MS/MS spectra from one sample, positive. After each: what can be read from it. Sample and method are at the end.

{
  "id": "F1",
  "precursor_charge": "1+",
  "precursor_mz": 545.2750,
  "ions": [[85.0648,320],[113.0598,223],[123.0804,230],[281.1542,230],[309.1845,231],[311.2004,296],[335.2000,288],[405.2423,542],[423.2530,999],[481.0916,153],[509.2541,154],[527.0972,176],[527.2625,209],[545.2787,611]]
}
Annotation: No annotation. tR 4.7 min.

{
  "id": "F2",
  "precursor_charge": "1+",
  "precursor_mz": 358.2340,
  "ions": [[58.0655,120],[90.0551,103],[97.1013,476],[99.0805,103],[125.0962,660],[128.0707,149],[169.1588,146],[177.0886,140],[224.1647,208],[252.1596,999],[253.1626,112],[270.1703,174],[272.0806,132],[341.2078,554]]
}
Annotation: Ion C17H32N3O5+, likely [M+NH4]+ of C17H28N2O5; structure open. tR 4.7 min.
Peak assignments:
  341.2078: C17H29N2O5+ (loss of NH3)
  270.1703: C14H24NO4+ (loss of C3H8N2O)
  252.1596: C14H22NO3+
  224.1647: C13H22NO2+
  169.1588: C11H21O+
  128.0707: C6H10NO2+
  125.0962: C8H13O+
  99.0805: C6H11O+
  97.1013: C7H13+
  90.0551: C3H8NO2+
  58.0655: C3H8N+

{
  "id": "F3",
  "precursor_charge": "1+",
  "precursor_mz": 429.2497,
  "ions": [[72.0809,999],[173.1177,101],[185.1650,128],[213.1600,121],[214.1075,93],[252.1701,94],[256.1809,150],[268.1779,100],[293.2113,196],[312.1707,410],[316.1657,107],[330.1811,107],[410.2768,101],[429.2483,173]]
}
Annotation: The ion is C23H33N4O4+. tR 4.9 min.
Peak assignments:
  429.2483: C23H33N4O4+ (precursor)
  330.1811: C18H24N3O3+ (loss of C5H9NO)
  316.1657: C17H22N3O3+
  312.1707: C18H22N3O2+
  293.2113: C18H29O3+
  256.1809: C16H22N3+
  252.1701: C13H22N3O2+
  214.1075: C10H16NO4+
  213.1600: C11H21N2O2+
  185.1650: C10H21N2O+
  173.1177: C9H17O3+
  72.0809: C4H10N+

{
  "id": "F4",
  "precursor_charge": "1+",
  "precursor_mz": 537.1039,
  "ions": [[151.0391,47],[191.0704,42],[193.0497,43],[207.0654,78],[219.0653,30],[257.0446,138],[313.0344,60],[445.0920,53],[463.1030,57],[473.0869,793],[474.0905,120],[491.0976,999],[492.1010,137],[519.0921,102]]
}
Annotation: Ion C27H21O12+, likely [M+H]+ of C27H20O12; structure open. tR 4.9 min.
Peak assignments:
  519.0921: C27H19O11+ (loss of H2O)
  491.0976: C26H19O10+ (loss of CH2O2)
  473.0869: C26H17O9+ (loss of CH2O2 + H2O)
  463.1030: C25H19O9+ (loss of C2H2O3)
  445.0920: C25H17O8+ (loss of C2H4O4)
  313.0344: C16H9O7+
  257.0446: C14H9O5+
  207.0654: C11H11O4+
  193.0497: C10H9O4+
  191.0704: C11H11O3+
  151.0391: C8H7O3+

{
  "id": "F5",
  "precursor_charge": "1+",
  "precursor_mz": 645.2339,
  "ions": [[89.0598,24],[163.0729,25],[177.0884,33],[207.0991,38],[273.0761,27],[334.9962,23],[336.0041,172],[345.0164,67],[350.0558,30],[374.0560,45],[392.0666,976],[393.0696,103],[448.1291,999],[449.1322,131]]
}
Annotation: No annotation. tR 5.0 min.

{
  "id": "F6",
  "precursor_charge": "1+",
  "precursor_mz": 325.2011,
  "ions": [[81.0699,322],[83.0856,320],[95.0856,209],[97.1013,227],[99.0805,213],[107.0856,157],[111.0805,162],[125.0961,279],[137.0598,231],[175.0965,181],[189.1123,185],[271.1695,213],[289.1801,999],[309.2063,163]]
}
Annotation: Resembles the [M+H-H2O]+ spectrum of FA 18:2;O3 (m/z 311.2217); the precursor differs by +O -H2. Ion formula C18H29O5+. Treat the relationship as a lead only. tR 5.0 min.
Peak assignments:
  289.1801: C18H25O3+ (loss of 2 H2O)
  271.1695: C18H23O2+ (loss of 3 H2O)
  137.0598: C8H9O2+
  125.0961: C8H13O+
  111.0805: C7H11O+
  107.0856: C8H11+
  97.1013: C7H13+
  95.0856: C7H11+
  83.0856: C6H11+
  81.0699: C6H9+

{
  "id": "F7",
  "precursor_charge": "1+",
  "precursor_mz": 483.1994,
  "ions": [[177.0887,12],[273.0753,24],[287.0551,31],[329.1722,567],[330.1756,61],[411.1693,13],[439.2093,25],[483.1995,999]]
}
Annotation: Ion C25H32NaO8+, likely [M+Na]+ of C25H32O8; structure open. tR 5.0 min.
Peak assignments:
  483.1995: C25H32NaO8+ (precursor)
  439.2093: C24H32NaO6+ (loss of CO2)
  329.1722: C18H26NaO4+
  287.0551: C15H11O6+
  273.0753: C15H13O5+

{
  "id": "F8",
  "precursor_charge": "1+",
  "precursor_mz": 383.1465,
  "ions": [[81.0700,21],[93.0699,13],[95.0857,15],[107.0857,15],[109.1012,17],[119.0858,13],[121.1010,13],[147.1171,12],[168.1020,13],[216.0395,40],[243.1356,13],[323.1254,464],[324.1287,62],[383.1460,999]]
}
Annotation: Ion C20H24NaO6+, likely [M+Na]+ of C20H24O6; structure open. tR 5.0 min.
Peak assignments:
  383.1460: C20H24NaO6+ (precursor)
  323.1254: C18H20NaO4+ (loss of C2H4O2)
  81.0700: C6H9+

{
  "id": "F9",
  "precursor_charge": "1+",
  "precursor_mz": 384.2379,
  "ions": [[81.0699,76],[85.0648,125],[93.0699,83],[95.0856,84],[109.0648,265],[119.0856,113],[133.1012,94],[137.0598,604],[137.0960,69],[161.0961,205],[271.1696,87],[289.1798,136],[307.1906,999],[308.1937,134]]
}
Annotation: Ion C20H34NO6+, likely [M+NH4]+ of C20H30O6; structure open. tR 5.1 min.
Peak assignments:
  307.1906: C18H27O4+ (loss of C2H7NO2)
  289.1798: C18H25O3+ (loss of C2H9NO3)
  271.1696: C18H23O2+
  161.0961: C11H13O+
  137.0960: C9H13O+
  137.0598: C8H9O2+
  133.1012: C10H13+
  119.0856: C9H11+
  109.0648: C7H9O+
  95.0856: C7H11+
  93.0699: C7H9+
  85.0648: C5H9O+
  81.0699: C6H9+

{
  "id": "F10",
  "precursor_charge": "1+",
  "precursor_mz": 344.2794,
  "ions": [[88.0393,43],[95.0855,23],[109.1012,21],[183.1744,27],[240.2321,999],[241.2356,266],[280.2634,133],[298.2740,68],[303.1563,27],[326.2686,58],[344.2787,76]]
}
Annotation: The ion is C19H38NO4+. tR 5.1 min.
Peak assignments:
  344.2787: C19H38NO4+ (precursor)
  326.2686: C19H36NO3+ (loss of H2O)
  298.2740: C18H36NO2+ (loss of CH2O2)
  280.2634: C18H34NO+ (loss of CH2O2 + H2O)
  240.2321: C15H30NO+
  88.0393: C3H6NO2+

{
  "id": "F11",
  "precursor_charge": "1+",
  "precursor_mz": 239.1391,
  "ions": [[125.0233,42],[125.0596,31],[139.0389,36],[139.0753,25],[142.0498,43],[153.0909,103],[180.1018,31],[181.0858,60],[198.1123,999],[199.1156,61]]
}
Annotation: Best ion formula, uncertain: C12H19N2O3+. tR 5.1 min.
Peak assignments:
  198.1123: C10H16NO3+ (loss of C2H3N)
  181.0858: C10H13O3+ (loss of C2H6N2)
  153.0909: C9H13O2+ (loss of C3H6N2O)
  142.0498: C6H8NO3+ (loss of C6H11N)
  125.0233: C6H5O3+

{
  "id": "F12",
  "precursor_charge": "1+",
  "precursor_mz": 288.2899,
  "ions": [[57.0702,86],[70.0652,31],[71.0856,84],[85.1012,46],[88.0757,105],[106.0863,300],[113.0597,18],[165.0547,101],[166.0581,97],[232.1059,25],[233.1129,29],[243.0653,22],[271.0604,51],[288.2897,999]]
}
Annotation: The ion is C17H38NO2+. tR 5.3 min.
Structure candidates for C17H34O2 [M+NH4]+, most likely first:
  Methyl hexadecanoate, CCCCCCCCCCCCCCCC(=O)OC: 30%
  FA 17:0, CCCCCCCCCCCCCCCCC(=O)O: 11%
  something else: 59%
Peak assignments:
  288.2897: C17H38NO2+ (precursor)
  106.0863: C4H12NO2+
  88.0757: C4H10NO+
  85.1012: C6H13+
  71.0856: C5H11+
  70.0652: C4H8N+
  57.0702: C4H9+

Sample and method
Species: Alternaria
Acquired on: Q Exactive
Study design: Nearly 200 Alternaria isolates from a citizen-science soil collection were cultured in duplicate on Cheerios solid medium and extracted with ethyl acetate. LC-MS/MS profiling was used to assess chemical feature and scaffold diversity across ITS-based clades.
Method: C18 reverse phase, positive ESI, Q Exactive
Extract: ethyl acetate
Time: 3 weeks
Material: fungal culture extract
Dataset: Chemical and Genetic Fungal Diversity
MassIVE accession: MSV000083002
